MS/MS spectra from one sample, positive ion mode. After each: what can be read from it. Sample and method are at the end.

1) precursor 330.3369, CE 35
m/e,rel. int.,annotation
57.0702,4,C4H9+
59.0607,1,
70.0656,7,
71.0117,1,
71.0857,2,C5H11+
72.0811,1,
85.1015,1,C6H13+
88.0762,11,
102.0918,3,
106.0868,6,
245.7298,1,
312.3276,5,C20H42NO+ (H2O lost)
330.3379,100,C20H44NO2+ precursor
Call: Composition C20H44NO2+; not identified further. Estimated probability 1.00. RT = 106 s

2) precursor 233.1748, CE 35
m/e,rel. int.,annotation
57.0338,100,C3H5O+
59.0495,33,C3H7O+
81.0702,6,C6H9+
97.0921,6,
144.9493,6,
194.0950,5,
224.0076,5,
225.8743,5,
Call: Composition C12H25O4+; not identified further. Estimated probability 0.98. RT = 106 s.
Possible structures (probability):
0.05 C=CCOCC(C)OCC(C)OCC(C)O as [M+H]+
0.05 Tetrapropylene glycol, CC(O)COC(C)COC(C)COC(C)CO as [M+H-H2O]+
0.90 none of these

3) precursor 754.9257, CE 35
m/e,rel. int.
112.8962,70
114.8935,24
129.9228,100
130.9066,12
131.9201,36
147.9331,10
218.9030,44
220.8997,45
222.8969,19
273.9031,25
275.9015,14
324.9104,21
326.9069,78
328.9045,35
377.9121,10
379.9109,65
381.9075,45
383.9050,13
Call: Unknown. RT = 107 s

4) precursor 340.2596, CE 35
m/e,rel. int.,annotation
69.0703,15,C5H9+
79.0547,5,C6H7+
96.0813,51,C6H10N+
113.1078,25,C6H13N2+
114.0918,58,C6H12NO+
166.0730,3,
209.1656,59,C12H21N2O+
226.1919,5,C12H24N3O+
227.1762,23,C12H23N2O2+
228.1603,3,
322.2501,99,C18H32N3O2+ (H2O lost)
340.2608,100,C18H34N3O3+ precursor
Call: Composition C18H34N3O3+; not identified further. Class: Lactams. Estimated probability 0.99. RT = 107 s

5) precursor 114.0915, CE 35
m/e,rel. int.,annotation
55.0180,3,C3H3O+ (C3H9N lost)
55.0546,5,C4H7+ (C2H5NO lost)
67.0545,2,C5H7+ (CH5NO lost)
68.0497,2,C4H6N+ (C2H6O lost)
69.0703,13,C5H9+ (CH3NO lost)
72.0813,1,C4H10N+ (C2H2O lost)
73.9789,1,
79.0546,15,C6H7+ (H2O + NH3 lost)
81.0577,1,
86.0968,1,C5H12N+ (CO lost)
95.0496,1,
96.0812,7,C6H10N+ (H2O lost)
97.0652,2,C6H9O+ (NH3 lost)
105.0451,1,
114.0919,100,C6H12NO+ precursor
Call: Composition C6H12NO+; not identified further. Estimated probability 1.00. RT = 108 s

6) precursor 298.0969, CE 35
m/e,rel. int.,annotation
61.0111,6,C2H5S+
75.0266,3,C3H7S+
136.0623,100,C5H6N5+ protonated adenine
164.0937,7,
165.0972,5,
Call: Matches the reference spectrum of 5'-methylthioadenosine. Formula C11H15N5O3S, ion [M+H]+, structure C1(O)C(O)C(CSC)OC1n1cnc2c(N)ncnc21. RT = 108 s

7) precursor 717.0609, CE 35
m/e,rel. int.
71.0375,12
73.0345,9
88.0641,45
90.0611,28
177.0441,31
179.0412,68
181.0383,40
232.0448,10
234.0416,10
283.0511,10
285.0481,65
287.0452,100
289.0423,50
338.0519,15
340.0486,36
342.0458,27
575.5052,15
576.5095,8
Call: Unknown. RT = 108 s

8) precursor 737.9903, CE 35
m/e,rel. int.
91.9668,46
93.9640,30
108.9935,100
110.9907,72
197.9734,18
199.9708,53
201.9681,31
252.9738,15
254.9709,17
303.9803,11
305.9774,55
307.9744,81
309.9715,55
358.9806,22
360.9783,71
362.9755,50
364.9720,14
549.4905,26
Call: Not annotated. RT = 109 s

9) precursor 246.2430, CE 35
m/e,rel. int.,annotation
57.0702,4,C4H9+
58.0654,1,
62.0603,1,
70.0656,13,
71.0859,2,C5H11+
85.1017,1,C6H13+
88.0762,17,
102.0918,5,
106.0868,8,
184.2065,1,
202.2176,1,C12H28NO+ (C2H4O lost)
228.2330,7,C14H30NO+ (H2O lost)
246.2439,100,C14H32NO2+ precursor
Call: Composition C14H32NO2+; not identified further. Estimated probability 1.00. RT = 109 s

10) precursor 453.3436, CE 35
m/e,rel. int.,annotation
69.0702,4,C5H9+
96.0813,12,C6H10N+
113.1078,8,C6H13N2+
114.0918,33,C6H12NO+
132.1022,2,
208.1816,1,
209.1656,30,C12H21N2O+
226.1922,9,C12H24N3O+
227.1760,4,C12H23N2O2+
228.1605,6,C12H22NO3+
312.2624,8,
313.2744,3,C19H37O3+
321.2657,2,C18H33N4O+
322.2500,24,C18H32N3O2+
339.2777,2,
340.2603,3,C18H34N3O3+
435.3347,47,C24H43N4O3+ (H2O lost)
453.3453,100,C24H45N4O4+ precursor
Call: Composition C24H45N4O4+; not identified further. Class: Lactams. Estimated probability 0.99. RT = 109 s

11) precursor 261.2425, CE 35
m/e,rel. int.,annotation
55.9842,5,
57.0702,47,C4H9+
59.0495,100,C3H7O+
66.0464,5,
71.0860,25,C5H11+
85.1015,19,C6H13+
103.0759,40,C5H11O2+
112.8960,20,
228.0545,4,
Call: C15H33O3+; most likely C15H32O3 as [M+H]+. No structure assigned. Class: Organooxygen compounds. Estimated probability 0.97. RT = 110 s.
Possible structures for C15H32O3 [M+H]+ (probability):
0.45 1-[2-(2-methoxyethoxy)ethoxy]decane, CCCCCCCCCCOCCOCCOC
0.55 none of these

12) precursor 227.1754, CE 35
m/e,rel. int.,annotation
69.0701,23,C5H9+
83.8837,10,
95.0859,13,C7H11+
96.0811,42,C6H10N+
114.0917,36,C6H12NO+
125.8773,12,
209.1659,28,C12H21N2O+ (H2O lost)
227.1759,100,C12H23N2O2+ precursor
Call: Composition C12H23N2O2+; not identified further. Estimated probability 0.99. RT = 110 s

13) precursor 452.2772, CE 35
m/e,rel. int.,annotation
62.0603,8,C2H8NO+
69.0701,7,C5H9+
73.0759,4,
81.0704,7,C6H9+
83.0858,6,C6H11+
95.0859,4,C7H11+
97.1018,5,C7H13+
107.0858,5,C8H11+
120.1260,4,
121.1016,6,C9H13+
129.1014,4,
174.0874,4,
209.1654,4,
239.2869,4,
311.2592,100,C19H35O3+
377.8240,5,
425.8496,3,
435.3333,4,
Call: LPE 16:1, C21H42NO7P, [M+H]+; lysophosphatidylethanolamine by its class-specific fragments. RT = 110 s

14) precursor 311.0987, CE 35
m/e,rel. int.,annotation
137.0464,100,C5H5N4O+
Call: C12H15N4O6+; most likely C12H14N4O6 as [M+H]+. No structure assigned. Class: Purine nucleosides. Estimated probability 1.00. RT = 111 s.
Possible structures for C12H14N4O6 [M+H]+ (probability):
0.28 CC(=O)OCC1OC(n2cnc3c(=O)[nH]cnc32)C(O)C1O
0.72 none of these

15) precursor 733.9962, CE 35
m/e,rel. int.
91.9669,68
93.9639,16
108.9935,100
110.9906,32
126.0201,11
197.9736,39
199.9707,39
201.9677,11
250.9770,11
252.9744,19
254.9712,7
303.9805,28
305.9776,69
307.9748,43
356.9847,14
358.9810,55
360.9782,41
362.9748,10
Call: No annotation. RT = 111 s

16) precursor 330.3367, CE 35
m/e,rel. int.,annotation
57.0702,4,C4H9+
70.0654,7,
88.0760,8,
102.0916,4,
106.0865,7,
182.9193,2,
264.1492,2,
273.2963,2,
284.2018,2,
293.0116,3,
312.3265,7,C20H42NO+ (H2O lost)
330.3380,100,C20H44NO2+ precursor
Call: Composition C20H44NO2+; not identified further. Estimated probability 1.00. RT = 111 s

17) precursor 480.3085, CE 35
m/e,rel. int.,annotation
55.0546,3,
62.0605,15,C2H8NO+
69.0703,6,C5H9+
81.0702,6,C6H9+
83.0857,8,C6H11+
87.8688,3,
95.0859,8,C7H11+
99.0445,6,C5H7O2+
109.1016,4,C8H13+
135.1173,4,
144.1779,3,
216.1769,3,
236.2669,3,
308.2961,9,C20H38NO+
339.2908,100,C21H39O3+
462.3003,5,C23H45NO6P+ (H2O lost)
480.3111,6,C23H47NO7P+ precursor
Call: Lipid: LPE 18:1 (C23H46NO7P, [M+H]+). Double-bond position and branching are not determined. RT = 112 s

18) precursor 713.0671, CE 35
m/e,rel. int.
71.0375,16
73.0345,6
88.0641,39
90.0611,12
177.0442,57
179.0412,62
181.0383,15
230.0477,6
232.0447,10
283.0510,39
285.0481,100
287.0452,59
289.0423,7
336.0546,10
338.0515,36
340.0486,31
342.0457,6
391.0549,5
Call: Not annotated. RT = 113 s

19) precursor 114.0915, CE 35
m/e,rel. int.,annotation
55.0181,2,C3H3O+ (C3H9N lost)
55.0546,6,C4H7+ (C2H5NO lost)
57.9490,1,
67.0544,2,C5H7+ (CH5NO lost)
68.0498,1,C4H6N+ (C2H6O lost)
69.0703,10,C5H9+ (CH3NO lost)
72.0811,2,C4H10N+ (C2H2O lost)
77.0389,1,
79.0546,15,C6H7+ (H2O + NH3 lost)
81.9183,1,
96.0812,7,C6H10N+ (H2O lost)
97.0651,3,C6H9O+ (NH3 lost)
114.0919,100,C6H12NO+ precursor
Call: Composition C6H12NO+; not identified further. Estimated probability 1.00. RT = 113 s

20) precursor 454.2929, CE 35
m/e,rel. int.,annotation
57.0701,8,C4H9+
62.0604,15,C2H8NO+
71.0857,9,C5H11+
95.0859,7,C7H11+
96.0812,12,C6H10N+
113.1076,7,
114.0918,27,C6H12NO+
115.0949,6,
209.1656,23,
210.1689,10,
226.1917,7,
282.2804,9,C18H36NO+
313.2750,100,C19H37O3+
322.2506,10,C16H37NO3P+
323.2534,11,
393.2413,6,C19H38O6P+ (C2H7NO lost)
435.3354,10,
436.3381,32,
Call: LPE 16:0, C21H44NO7P, [M+H]+; lysophosphatidylethanolamine by its class-specific fragments. The spectrum gives chain length, not branching or attachment site. RT = 114 s

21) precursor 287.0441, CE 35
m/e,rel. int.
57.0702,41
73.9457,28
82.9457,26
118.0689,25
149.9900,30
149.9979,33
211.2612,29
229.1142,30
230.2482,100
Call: No confident match or formula. RT = 114 s

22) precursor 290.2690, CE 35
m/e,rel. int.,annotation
56.8974,2,
57.0701,7,C4H9+
65.0192,2,
70.0655,15,C4H8N+
71.0858,2,C5H11+
75.0444,3,C3H7O2+
88.0762,17,C4H10NO+
102.0918,9,C5H12NO+
148.1540,2,
228.2332,42,C14H30NO+ (C2H6O2 lost)
272.2590,4,C16H34NO2+ (H2O lost)
290.2702,100,C16H36NO3+ precursor
Call: Composition C16H36NO3+; not identified further. Class: Organonitrogen compounds. Estimated probability 1.00. RT = 115 s

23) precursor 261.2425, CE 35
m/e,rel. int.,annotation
57.0703,37,C4H9+
59.0495,100,C3H7O+
71.0859,33,C5H11+
85.1017,25,C6H13+
103.0759,37,C5H11O2+
112.8962,15,
175.9328,6,
212.7762,6,
Call: C15H33O3+; most likely C15H32O3 as [M+H]+. No structure assigned. Class: Organooxygen compounds. Estimated probability 0.97. RT = 115 s.
Possible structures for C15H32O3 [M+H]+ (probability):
0.45 1-[2-(2-methoxyethoxy)ethoxy]decane, CCCCCCCCCCOCCOCCOC
0.55 none of these

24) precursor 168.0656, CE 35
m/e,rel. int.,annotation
53.0389,3,
65.0389,7,C5H5+
67.0547,17,C5H7+
79.0545,2,
94.0656,36,C6H8N+ (C2H2O3 lost)
95.0496,3,
106.0656,6,C7H8N+ (CH2O3 lost)
122.0606,23,C7H8NO+ (CH2O2 lost)
150.0556,100,C8H8NO2+ (H2O lost)
168.0663,27,C8H10NO3+ precursor
Call: C8H10NO3+; most likely C8H9NO3 as [M+H]+. No structure assigned. Class: Pyridines and derivatives. Estimated probability 0.99. RT = 115 s.
Possible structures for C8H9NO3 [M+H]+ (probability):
0.15 Pyridoxal, Cc1ncc(CO)c(C=O)c1O
0.85 none of these

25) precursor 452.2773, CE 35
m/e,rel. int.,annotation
55.0545,3,
57.0337,4,C3H5O+
57.0702,2,
62.0602,5,C2H8NO+
67.0544,3,
69.0701,8,C5H9+
81.0701,5,C6H9+
83.0858,5,C6H11+
93.0702,3,
95.0857,7,C7H11+
97.1015,3,
121.1013,5,C9H13+
135.1171,4,C10H15+
209.1657,2,
237.2216,2,
280.2648,3,
311.2591,100,C19H35O3+
435.3347,3,
Call: LPE 16:1, C21H42NO7P, [M+H]+; lysophosphatidylethanolamine by its class-specific fragments. RT = 115 s

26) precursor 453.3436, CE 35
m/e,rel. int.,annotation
69.0701,5,C5H9+
96.0813,13,C6H10N+
113.1078,9,C6H13N2+
114.0918,33,C6H12NO+
208.1815,3,C12H22N3+
209.1656,31,C12H21N2O+
226.1922,9,C12H24N3O+
227.1760,3,C12H23N2O2+
228.1603,7,C12H22NO3+
311.2581,3,
312.2625,13,
313.2745,6,C19H37O3+
321.2655,2,C18H33N4O+
322.2502,25,C18H32N3O2+
339.2774,3,C18H35N4O2+
340.2608,3,C18H34N3O3+
435.3346,50,C24H43N4O3+ (H2O lost)
453.3452,100,C24H45N4O4+ precursor
Call: Composition C24H45N4O4+; not identified further. Class: Lactams. Estimated probability 0.99. RT = 116 s

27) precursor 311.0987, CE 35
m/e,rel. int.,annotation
137.0464,100,C5H5N4O+
Call: C12H15N4O6+; most likely C12H14N4O6 as [M+H]+. No structure assigned. Estimated probability 1.00. RT = 116 s.
Possible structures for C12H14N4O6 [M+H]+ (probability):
0.28 CC(=O)OCC1OC(n2cnc3c(=O)[nH]cnc32)C(O)C1O
0.72 none of these

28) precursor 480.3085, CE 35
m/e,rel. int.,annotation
55.0545,2,
57.0702,2,
62.0604,13,C2H8NO+
67.0544,4,
69.0703,9,C5H9+
81.0702,4,C6H9+
83.0860,7,C6H11+
95.0857,6,C7H11+
97.1014,3,
99.0447,3,
109.1015,4,
155.0102,2,
265.2537,3,
308.2961,8,C20H38NO+
339.2906,100,C21H39O3+
419.2584,3,
462.3011,5,C23H45NO6P+ (H2O lost)
480.3114,4,C23H47NO7P+ precursor
Call: lysophosphatidylethanolamine; LPE 18:1; C23H46NO7P; [M+H]+. RT = 117 s

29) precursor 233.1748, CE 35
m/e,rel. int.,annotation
57.0338,100,C3H5O+
59.0495,36,C3H7O+
59.9617,7,
115.0758,11,C6H11O2+
225.2014,7,
Call: C12H25O4+; most likely C12H24O4 as [M+H]+. No structure assigned. Estimated probability 0.92. RT = 117 s

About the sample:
Source: Vibrio cholerae
Instrument: Thermo Fusion Orbitrap
Method: hilic pos
Material: bacterial cells
Strain: N16961 background
Sample: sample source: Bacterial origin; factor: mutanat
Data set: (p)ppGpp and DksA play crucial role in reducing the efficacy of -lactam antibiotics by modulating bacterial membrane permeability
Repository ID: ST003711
